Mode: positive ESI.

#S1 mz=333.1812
102.0914 112 C5H12NO+
103.0542 60 C8H7+
131.0491 999 C9H7O+
185.1295 22
204.1020 171 C12H14NO2+
214.0862 27
229.1334 21
232.0969 140 C13H14NO3+
271.1445 41 C16H19N2O2+
273.1225 45 C15H17N2O3+
287.1029 122
305.1128 29
315.0949 24
315.1673 72
Annotation?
C18H25N2O4+; most likely C18H24N2O4 as [M+H]+. No structure assigned. Retention time: 5.9 min.

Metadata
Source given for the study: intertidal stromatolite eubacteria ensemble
Mass spectrometer: Q Exactive
Study design: Dissolved organic matter in water from an intertidal stromatolite barrage pool was profiled at ten flagged sites over two days. The data pair with extracts of stromatolite substrate cores from the same site. Site S9 is marine water.
Preparation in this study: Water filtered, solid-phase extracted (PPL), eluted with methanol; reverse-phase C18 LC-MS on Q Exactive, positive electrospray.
Sample metadata: method: C18 reverse phase, positive ESI, Q Exactive; setting: stromatolite barrage pool; material: pool water (dissolved organic matter); site: S10
Data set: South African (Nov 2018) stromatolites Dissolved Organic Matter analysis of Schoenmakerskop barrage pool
